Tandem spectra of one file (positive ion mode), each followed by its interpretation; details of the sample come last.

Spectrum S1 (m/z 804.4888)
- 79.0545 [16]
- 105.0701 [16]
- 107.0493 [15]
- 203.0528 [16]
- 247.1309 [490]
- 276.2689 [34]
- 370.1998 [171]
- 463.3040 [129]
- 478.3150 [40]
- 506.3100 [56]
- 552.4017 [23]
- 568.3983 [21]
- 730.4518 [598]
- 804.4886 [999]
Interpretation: No annotation. RT = 802 s

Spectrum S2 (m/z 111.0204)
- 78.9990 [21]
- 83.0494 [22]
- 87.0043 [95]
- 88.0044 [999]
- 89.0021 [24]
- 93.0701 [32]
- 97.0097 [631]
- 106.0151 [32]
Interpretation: No annotation. RT = 814 s

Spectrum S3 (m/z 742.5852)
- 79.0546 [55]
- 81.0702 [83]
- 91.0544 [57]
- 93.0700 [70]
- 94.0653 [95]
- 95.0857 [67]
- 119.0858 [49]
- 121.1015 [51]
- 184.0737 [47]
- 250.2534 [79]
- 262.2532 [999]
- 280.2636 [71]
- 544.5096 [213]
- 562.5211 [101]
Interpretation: C42H80NO9+; most likely C42H79NO9 as [M+H]+. No structure assigned. Class: Sphingolipids. (p = 0.99). RT = 803 s.
Peak formulas, by exact mass: 79.0546 C6H7+ | 81.0702 C6H9+ | 91.0544 C7H7+ | 93.0700 C7H9+ | 94.0653 C6H8N+ | 95.0857 C7H11+ | 119.0858 C9H11+ | 121.1015 C9H13+ | 250.2534 C17H32N+ | 262.2532 C18H32N+ | 280.2636 C18H34NO+ | 544.5096 C36H66NO2+ | 562.5211 C36H68NO3+

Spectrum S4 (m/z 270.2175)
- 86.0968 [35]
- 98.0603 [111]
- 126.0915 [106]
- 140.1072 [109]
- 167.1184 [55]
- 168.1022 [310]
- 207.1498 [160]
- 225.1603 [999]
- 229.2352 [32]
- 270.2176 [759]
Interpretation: C14H28N3O2+; most likely C14H27N3O2 as [M+H]+. No structure assigned. (p = 0.90). RT = 849 s.
Peak formulas, by exact mass: 98.0603 C5H8NO+ | 126.0915 C7H12NO+ | 140.1072 C8H14NO+ | 167.1184 C9H15N2O+ | 168.1022 C9H14NO2+ | 207.1498 C12H19N2O+ (C2H9NO lost) | 225.1603 C12H21N2O2+ (C2H7N lost) | 270.2176 precursor

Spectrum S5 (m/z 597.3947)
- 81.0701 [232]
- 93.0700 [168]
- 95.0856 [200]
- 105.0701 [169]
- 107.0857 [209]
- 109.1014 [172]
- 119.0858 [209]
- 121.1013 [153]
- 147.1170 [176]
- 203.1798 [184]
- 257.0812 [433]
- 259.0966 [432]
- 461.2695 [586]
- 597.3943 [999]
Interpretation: The ion is C40H53O4+. Class: Prenol lipids. (p = 0.92). RT = 850 s.
Peak formulas, by exact mass: 81.0701 C6H9+ | 93.0700 C7H9+ | 95.0856 C7H11+ | 105.0701 C8H9+ | 107.0857 C8H11+ | 109.1014 C8H13+ | 119.0858 C9H11+ | 121.1013 C9H13+ | 147.1170 C11H15+ | 203.1798 C15H23+ | 257.0812 C15H13O4+ | 259.0966 C15H15O4+ | 461.2695 C30H37O4+ | 597.3943 precursor

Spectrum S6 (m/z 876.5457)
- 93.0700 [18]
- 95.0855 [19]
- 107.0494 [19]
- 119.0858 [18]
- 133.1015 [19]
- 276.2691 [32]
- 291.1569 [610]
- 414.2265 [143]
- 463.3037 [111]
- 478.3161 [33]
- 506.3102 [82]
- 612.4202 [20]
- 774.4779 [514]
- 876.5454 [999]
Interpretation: Unassigned. RT = 829 s

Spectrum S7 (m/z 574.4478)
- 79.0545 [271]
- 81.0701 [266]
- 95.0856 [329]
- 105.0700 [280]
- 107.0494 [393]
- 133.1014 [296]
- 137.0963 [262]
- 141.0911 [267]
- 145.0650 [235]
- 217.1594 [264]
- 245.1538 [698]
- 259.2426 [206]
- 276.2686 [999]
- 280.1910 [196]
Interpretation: The ion is C35H60NO5+. (p = 0.94). RT = 849 s.
Peak formulas, by exact mass: 79.0545 C6H7+ | 81.0701 C6H9+ | 95.0856 C7H11+ | 105.0700 C8H9+ | 107.0494 C7H7O+ | 133.1014 C10H13+ | 137.0963 C9H13O+ | 141.0911 C8H13O2+ | 145.0650 C10H9O+ | 217.1594 C15H21O+ | 245.1538 C16H21O2+ | 259.2426 C19H31+ | 276.2686 C19H34N+ | 280.1910 C16H26NO3+

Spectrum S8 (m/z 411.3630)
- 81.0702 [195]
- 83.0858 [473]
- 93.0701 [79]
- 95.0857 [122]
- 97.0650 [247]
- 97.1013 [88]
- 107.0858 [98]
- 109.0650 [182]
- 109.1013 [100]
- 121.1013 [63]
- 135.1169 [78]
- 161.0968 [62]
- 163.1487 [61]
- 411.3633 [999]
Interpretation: C29H47O+; most likely C29H46O as [M+H]+. No structure assigned. Class: Steroids and steroid derivatives. (p = 0.93). RT = 824 s.
Peak formulas, by exact mass: 81.0702 C6H9+ | 83.0858 C6H11+ | 93.0701 C7H9+ | 95.0857 C7H11+ | 97.0650 C6H9O+ | 97.1013 C7H13+ | 107.0858 C8H11+ | 109.0650 C7H9O+ | 109.1013 C8H13+ | 121.1013 C9H13+ | 135.1169 C10H15+ | 161.0968 C11H13O+ | 163.1487 C12H19+ | 411.3633 precursor
Possible structures for C29H46O [M+H]+ (probability): Stigmasta-4,22-dien-3-one, CCC(C=CC(C)C1CCC2C3CCC4=CC(=O)CCC4(C)C3CCC12C)C(C)C 49% | other 51%

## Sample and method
Organism listed for the study: Solanum lycopersicum
Acquired on: Q Exactive
Method: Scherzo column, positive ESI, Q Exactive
Extract: methanol-water (1:1)
Material: soil
Data set: Tomato Endophyte Positive Mode
Accession: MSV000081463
